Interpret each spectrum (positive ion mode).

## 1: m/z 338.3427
over 20%	338.342 [C22H44NO+ precursor] 95.086 [C7H11+] 83.086 [C6H11+] 109.102 [C8H13+] 69.071 [C5H9+] 97.102 [C7H13+] 81.071 [C6H9+] 121.101 [C9H13+] 135.117 [C10H15+] 57.071 [C4H9+]
-> Ion C22H44NO+, likely [M+H]+ of C22H43NO; structure open. RT = 11.8 min

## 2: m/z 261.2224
over 20%	261.221 [C18H29O+ precursor] 243.211 [C18H27+ loss of H2O]
5 to 20%	121.102 [C9H13+] 95.086 [C7H11+] 147.117 [C11H15+] 81.071 [C6H9+] 135.117 [C10H15+] 107.086 [C8H11+] 93.070 [C7H9+] 161.133 [C12H17+]
-> The ion is C18H29O+. RT = 11.6 min

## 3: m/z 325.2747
over 20%	81.071 [C6H9+] 95.086 [C7H11+] 69.071 [C5H9+] 293.248 109.102 [C8H13+] 67.055 [C5H7+] 325.274 [C20H37O3+ precursor] 323.258 121.101 [C9H13+] 93.070 [C7H9+]
-> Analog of FA 18:3 ethyl ester; mass difference +18.0106, +H2O. That gives C20H37O3+. Probably water added: a hydrated form, or a less dehydrated ion of the same compound; the site is not known. The link is tentative. RT = 11.5 min

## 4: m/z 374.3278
over 20%	95.086 [C7H11+] 325.274 [C20H37O3+ loss of CH7NO] 109.102 [C8H13+] 293.247 [C19H33O2+ loss of C2H11NO2] 81.071 [C6H9+] 123.117 [C9H15+] 69.071 [C5H9+] 121.101 [C9H13+] 67.055 [C5H7+] 83.086 [C6H11+]
-> Ion C21H44NO4+, likely [M+NH4]+ of C21H40O4; structure open. Class: Fatty Acyls. RT = 11.7 min

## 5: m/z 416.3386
over 20%	119.086 [C9H11+] 95.086 [C7H11+] 335.258 [C21H35O3+ loss of C2H11NO2] 81.071 [C6H9+] 109.102 [C8H13+] 69.071 [C5H9+] 121.102 [C9H13+] 317.247 [C21H33O2+ loss of C2H13NO3] 135.117 [C10H15+] 123.117 [C9H15+]
-> Ion C23H46NO5+, likely [M+NH4]+ of C23H42O5; structure open. RT = 11.6 min

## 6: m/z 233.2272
over 20%	233.227 [C17H29+ precursor] 121.101 [C9H13+] 135.117 [C10H15+ loss of C7H14] 95.086 [C7H11+] 81.071 [C6H9+] 107.086 [C8H11+]
5 to 20%	67.055 [C5H7+] 149.133 [C11H17+ loss of C6H12] 93.070 [C7H9+] 109.102 [C8H13+]
-> The ion is C17H29+. RT = 11.5 min

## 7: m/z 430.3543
over 20%	95.086 [C7H11+] 109.102 [C8H13+] 81.071 [C6H9+] 69.071 [C5H9+] 83.086 [C6H11+] 121.101 [C9H13+] 123.117 [C9H15+] 335.294 [C22H39O2+ loss of C2H9NO3] 331.263 [C22H35O2+ loss of C2H13NO3] 135.117 [C10H15+]
-> Ion C24H48NO5+, likely [M+NH4]+ of C24H44O5; structure open. RT = 11.7 min

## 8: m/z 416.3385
over 20%	353.269 [C21H37O4+ loss of C2H9NO] 335.258 [C21H35O3+ loss of C2H11NO2] 119.086 [C9H11+] 317.248 [C21H33O2+ loss of C2H13NO3] 95.086 [C7H11+] 109.102 [C8H13+] 83.086 [C6H11+] 81.071 [C6H9+] 121.102 [C9H13+] 307.263 [C20H35O2+]
-> Ion C23H46NO5+, likely [M+NH4]+ of C23H42O5; structure open. RT = 11.7 min

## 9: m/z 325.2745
over 20%	325.273 [C20H37O3+ precursor] 81.071 [C6H9+] 95.086 [C7H11+] 109.102 [C8H13+] 67.055 [C5H7+] 69.071 [C5H9+] 323.258 83.086 [C6H11+] 123.117 [C9H15+] 121.101 [C9H13+]
-> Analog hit: 8-hydroxy-8-(3-octyloxiran-2-yl)octanoic acid | CCCCCCCCC1OC1C(O)CCCCCCC(=O)O | [M+H-H2O]+ | delta +28.0313 | +C2H4. Ion formula C20H37O3+. Most simply C2H4 more (chain two carbons longer, or two methyls), position undetermined. The formula is firmer than the structure. RT = 11.8 min

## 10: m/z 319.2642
over 20%	319.263 [C21H35O2+ precursor] 95.086 [C7H11+] 291.268 [C20H35O+ loss of CO] 81.071 [C6H9+] 121.101 [C9H13+] 109.102 [C8H13+]
5 to 20%	135.117 [C10H15+] 107.086 [C8H11+] 93.070 [C7H9+] 149.133 [C11H17+]
-> The ion is C21H35O2+. RT = 11.6 min

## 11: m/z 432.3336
over 20%	95.086 [C7H11+] 109.102 [C8H13+] 291.232 81.071 [C6H9+] 83.086 [C6H11+] 123.117 [C9H15+] 69.071 [C5H9+] 97.102 [C7H13+] 121.102 [C9H13+] 383.279 [C22H39O5+ loss of CH7NO]
-> The ion is C23H46NO6+. RT = 11.7 min

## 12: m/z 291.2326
over 20%	95.086 [C7H11+] 81.071 [C6H9+] 121.101 [C9H13+] 291.232 [C19H31O2+ precursor] 261.221 [C18H29O+ loss of CH2O] 135.117 [C10H15+] 67.055 93.070 [C7H9+] 107.086 [C8H11+] 109.102 [C8H13+]
-> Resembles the [M+H]+ spectrum of FA 18:3 (m/z 279.2319); the precursor differs by +C. That gives C19H30O2 ([M+H]+). Treat the relationship as a lead only. Co-elutes with scan 11, which gives this ion as a fragment: possibly formed in the source. RT = 11.7 min

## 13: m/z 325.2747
over 20%	81.071 [C6H9+] 95.086 [C7H11+] 69.071 [C5H9+] 325.274 [C20H37O3+ precursor] 293.248 109.102 [C8H13+] 67.055 [C5H7+] 123.117 [C9H15+] 121.101 [C9H13+] 83.086 [C6H11+]
-> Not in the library, but it fragments like FA 18:3 ethyl ester offset by +18.0106 = +H2O. Ion formula C20H37O3+. Probably water added: a hydrated form, or a less dehydrated ion of the same compound; the site is not known. The scaffold is a hypothesis. RT = 11.6 min

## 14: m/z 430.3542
over 20%	95.086 [C7H11+] 349.274 [C22H37O3+ loss of C2H11NO2] 109.102 [C8H13+] 331.263 [C22H35O2+ loss of C2H13NO3] 81.071 [C6H9+] 367.284 [C22H39O4+ loss of C2H9NO] 359.029 83.086 [C6H11+] 121.101 [C9H13+] 73.047
-> Ion C24H48NO5+, likely [M+NH4]+ of C24H44O5; structure open. RT = 11.8 min

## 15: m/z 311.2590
over 20%	95.086 [C7H11+] 81.071 [C6H9+] 109.102 [C8H13+] 67.055 [C5H7+] 69.071 [C5H9+] 71.086 [C5H11+] 279.233 [C18H31O2+ loss of CH4O] 121.102 [C9H13+] 277.216 [C18H29O2+ loss of CH6O] 97.102 [C7H13+]
-> The ion is C19H35O3+. RT = 11.7 min

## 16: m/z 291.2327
over 20%	291.232 [C19H31O2+ precursor] 95.086 [C7H11+] 81.071 [C6H9+] 67.055 [C5H7+] 109.102 [C8H13+] 251.047 121.101 [C9H13+] 135.117 [C10H15+] 93.070 [C7H9+] 123.117 [C9H15+]
-> The ion is C19H31O2+. RT = 11.6 min

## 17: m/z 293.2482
over 20%	293.248 [C19H33O2+ precursor] 81.071 [C6H9+] 95.086 [C7H11+] 261.222 [C18H29O+ loss of CH4O] 121.101 [C9H13+] 67.055 [C5H7+] 243.211 [C18H27+ loss of CH6O2] 109.102 [C8H13+] 135.117 [C10H15+] 219.211 [C16H27+ loss of C3H6O2]
-> The ion is C19H33O2+. Class: Fatty Acyls. RT = 11.7 min

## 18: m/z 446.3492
over 20%	203.128 [C10H19O4+] 125.096 [C8H13O+] 97.102 [C7H13+] 95.086 [C7H11+] 109.102 [C8H13+] 81.071 [C6H9+] 185.117 [C10H17O3+] 107.086 [C8H11+] 83.086 [C6H11+] 69.071 [C5H9+]
-> Ion C24H48NO6+, likely [M+NH4]+ of C24H44O6; structure open. Class: Fatty Acyls. RT = 11.7 min.
Structure candidates for C24H44O6 [M+NH4]+, most likely first: O=C(O)CCCCCCCCCCCCCOC(=O)CCCCCCCCC(=O)O (in silico) (0.12) | not listed (0.88)

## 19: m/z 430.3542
over 20%	95.086 [C7H11+] 81.071 [C6H9+] 109.102 [C8H13+] 69.071 [C5H9+] 83.086 [C6H11+] 349.274 [C22H37O3+ loss of C2H11NO2] 381.300 [C23H41O4+ loss of CH7NO] 123.117 [C9H15+] 97.102 [C7H13+] 335.294 [C22H39O2+ loss of C2H9NO3]
-> Ion C24H48NO5+, likely [M+NH4]+ of C24H44O5; structure open. RT = 11.6 min

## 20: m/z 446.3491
over 20%	95.086 [C7H11+] 81.071 [C6H9+] 109.102 [C8H13+] 69.071 [C5H9+] 97.102 [C7H13+] 83.086 [C6H11+] 123.117 [C9H15+] 121.101 [C9H13+] 293.248 135.117 [C10H15+]
-> Ion C24H48NO6+, likely [M+NH4]+ of C24H44O6; structure open. RT = 11.6 min

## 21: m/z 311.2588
over 20%	81.071 [C6H9+] 95.086 [C7H11+] 109.102 [C8H13+] 121.102 [C9H13+] 277.217 [C18H29O2+ loss of CH6O] 67.055 [C5H7+] 279.233 [C18H31O2+ loss of CH4O] 135.117 [C10H15+] 261.222 [C18H29O+ loss of CH6O2] 69.071 [C5H9+]
-> The ion is C19H35O3+. RT = 11.8 min

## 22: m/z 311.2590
over 20%	95.086 [C7H11+] 81.071 [C6H9+] 279.232 [C18H31O2+ loss of CH4O] 67.055 [C5H7+] 109.102 [C8H13+] 135.117 [C10H15+] 121.101 [C9H13+] 261.222 [C18H29O+ loss of CH6O2] 69.071 [C5H9+] 147.117 [C11H15+]
-> The ion is C19H35O3+. Class: Fatty Acyls. RT = 11.6 min

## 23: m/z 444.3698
over 20%	95.086 [C7H11+] 83.086 [C6H11+] 81.071 [C6H9+] 271.227 [C16H31O3+] 109.102 [C8H13+] 395.316 [C24H43O4+ loss of CH7NO] 363.289 [C23H39O3+ loss of C2H11NO2] 121.101 [C9H13+] 69.071 [C5H9+] 345.279 [C23H37O2+ loss of C2H13NO3]
-> Ion C25H50NO5+, likely [M+NH4]+ of C25H46O5; structure open. RT = 11.8 min

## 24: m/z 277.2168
over 20%	277.216 [C18H29O2+ precursor] 81.071 [C6H9+] 95.086 [C7H11+] 147.117 [C11H15+]
5 to 20%	121.101 [C9H13+] 135.117 [C10H15+] 93.070 [C7H9+] 109.102 [C8H13+] 107.086 [C8H11+] 71.086 [C5H11+]
-> The ion is C18H29O2+. Class: Fatty Acyls. RT = 11.6 min

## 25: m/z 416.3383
over 20%	119.086 [C9H11+] 335.258 [C21H35O3+ loss of C2H11NO2] 353.269 [C21H37O4+ loss of C2H9NO] 144.066 176.092 [C7H14NO4+] 95.086 [C7H11+] 109.102 [C8H13+] 116.071 81.071 [C6H9+] 317.247 [C21H33O2+ loss of C2H13NO3]
-> The ion is C23H46NO5+. RT = 11.8 min

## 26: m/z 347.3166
over 20%	57.071 [C4H9+] 71.086 [C5H11+] 85.102 [C6H13+] 95.086 [C7H11+] 109.102 [C8H13+] 81.071 [C6H9+] 121.101 [C9H13+] 89.060 59.050 [C3H7O+] 135.117 [C10H15+]
-> Level 3: related to MG 18:0, with -C (-12.0000 Da). Likely C20H42O4, observed as [M+H]+. The scaffold is a hypothesis. RT = 11.7 min

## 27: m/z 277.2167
over 20%	277.216 [C18H29O2+ precursor] 81.071 [C6H9+] 95.086 [C7H11+]
5 to 20%	93.070 [C7H9+] 121.101 [C9H13+] 135.117 [C10H15+] 109.102 [C8H13+] 107.086 [C8H11+] 67.055 [C5H7+] 275.201
-> The ion is C18H29O2+. RT = 11.7 min

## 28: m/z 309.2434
over 20%	277.216 [C18H29O2+ loss of CH4O] 81.071 [C6H9+] 95.086 [C7H11+] 309.242 [C19H33O3+ precursor] 135.117 [C10H15+] 121.102 [C9H13+] 109.102 [C8H13+] 83.086 [C6H11+] 279.232 [C18H31O2+ loss of CH2O] 69.071 [C5H9+]
-> The ion is C19H33O3+. Class: Fatty Acyls. RT = 11.5 min

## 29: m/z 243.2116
over 20%	243.211 [C18H27+ precursor]
5 to 20%	131.086 [C10H11+] 159.117 [C12H15+ loss of C6H12] 173.133 [C13H17+ loss of C5H10] 145.101 [C11H13+ loss of C7H14] 200.237 187.148 [C14H19+ loss of C4H8] 161.133 [C12H17+ loss of C6H10] 133.101 [C10H13+]
up to 5%	147.117 [C11H15+ loss of C7H12]
-> The ion is C18H27+. RT = 11.7 min.
Structure candidates for C18H28O [M+H-H2O]+, most likely first: CCC=CCC=CCC=CC=CC(O)CC=CCC (in silico) (0.04) | CCC=CCC=CC=CC(O)CC=CCC=CCC (in silico) (0.03) | CCC=CCC=CCC=CCC=CC=CC(O)CC (in silico) (0.03) | not listed (0.90)

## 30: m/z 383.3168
over 20%	109.102 [C8H13+] 305.284 333.279 [C22H37O2+ loss of CH6O2] 95.086 [C7H11+] 69.071 [C5H9+] 123.117 [C9H15+] 155.107 [C9H15O2+] 83.086 [C6H11+] 97.102 [C7H13+] 111.117 [C8H15+]
-> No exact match. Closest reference: FA 18:1;O methyl ester ([M+H-H2O]+ 295.2632), shifted by +88.0524 (+C4H8O2). Ion formula C23H43O4+. The formula is firmer than the structure. RT = 11.5 min

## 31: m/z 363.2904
over 20%	331.263 [C22H35O2+ loss of CH4O] 151.097 89.060 363.290 [C23H39O3+ precursor] 332.267 303.268 [C21H35O+ loss of C2H4O2]
5 to 20%	57.071 [C4H9+] 71.086 [C5H11+] 95.086 [C7H11+] 85.102 [C6H13+]
-> The ion is C23H39O3+. RT = 11.7 min

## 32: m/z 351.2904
over 20%	319.263 [C21H35O2+ loss of CH4O] 69.071 [C5H9+] 83.086 [C6H11+] 95.086 [C7H11+] 97.102 [C7H13+] 81.071 [C6H9+] 109.102 [C8H13+] 291.268 121.101 [C9H13+] 55.055 [C4H7+]
-> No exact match. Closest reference: FA 18:1;O methyl ester ([M+H-H2O]+ 295.2632), shifted by +56.0262 (+C3H4O). Ion formula C22H39O3+. The formula is firmer than the structure. RT = 11.8 min

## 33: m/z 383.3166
over 20%	319.263 95.086 [C7H11+] 81.071 [C6H9+] 69.071 [C5H9+] 109.102 [C8H13+] 291.268 83.086 [C6H11+] 97.102 [C7H13+]
5 to 20%	149.133 [C11H17+] 135.117 [C10H15+]
-> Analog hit: FA 18:1;O methyl ester | [M+H-H2O]+ | delta +88.0524 | +C4H8O2. Ion formula C23H43O4+. The formula is firmer than the structure. RT = 11.8 min

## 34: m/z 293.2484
over 20%	81.071 [C6H9+] 95.086 [C7H11+] 293.248 [C19H33O2+ precursor] 67.055 [C5H7+] 109.102 [C8H13+] 123.117 [C9H15+] 137.133 [C10H17+] 261.222 [C18H29O+ loss of CH4O] 121.101 [C9H13+]
5 to 20%	135.117 [C10H15+]
-> The ion is C19H33O2+. Class: Fatty Acyls. RT = 11.6 min

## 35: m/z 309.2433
over 20%	277.216 [C18H29O2+ loss of CH4O] 309.242 [C19H33O3+ precursor] 95.086 [C7H11+] 81.071 [C6H9+] 67.055 [C5H7+] 109.102 [C8H13+] 107.086 [C8H11+] 121.101 [C9H13+] 71.086 [C5H11+] 69.071 [C5H9+]
-> The ion is C19H33O3+. Class: Fatty Acyls. RT = 11.6 min

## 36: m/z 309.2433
over 20%	277.216 81.071 [C6H9+] 95.086 [C7H11+] 285.010 109.102 [C8H13+] 121.101 [C9H13+] 67.055 [C5H7+] 309.242 [C19H33O3+ precursor] 135.117 [C10H15+] 243.211 [C18H27+ loss of CH6O3]
-> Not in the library, but it fragments like FA 18:2;O offset by +12.0000 = +C. So [M+H]+ of C19H32O3. Treat the relationship as a lead only. RT = 11.7 min

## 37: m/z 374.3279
over 20%	293.248 [C19H33O2+ loss of C2H11NO2] 95.086 [C7H11+] 81.071 [C6H9+] 325.273 [C20H37O3+ loss of CH7NO] 109.102 [C8H13+] 83.086 [C6H11+] 69.071 [C5H9+] 121.101 [C9H13+] 67.055 [C5H7+] 123.117 [C9H15+]
-> Ion C21H44NO4+, likely [M+NH4]+ of C21H40O4; structure open. Class: Fatty Acyls. RT = 11.6 min

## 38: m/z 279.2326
over 20%	279.232 [C18H31O2+ precursor] 95.086 [C7H11+] 81.071 [C6H9+] 277.216 109.102 [C8H13+] 67.055 [C5H7+] 121.101 [C9H13+] 93.070 [C7H9+] 135.117 [C10H15+] 149.023
-> The ion is C18H31O2+. Class: Fatty Acyls. RT = 11.6 min

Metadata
Listed for the study as a whole: Synechococcus, environmental samples
Mass spectrometer: Q Exactive HF-X
Preparation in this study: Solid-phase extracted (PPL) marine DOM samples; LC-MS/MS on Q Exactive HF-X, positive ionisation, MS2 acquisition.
Method: positive mode, MS2, Q Exactive HF-X
Title: DOM Interlab-LCMS 2021 - lab 18
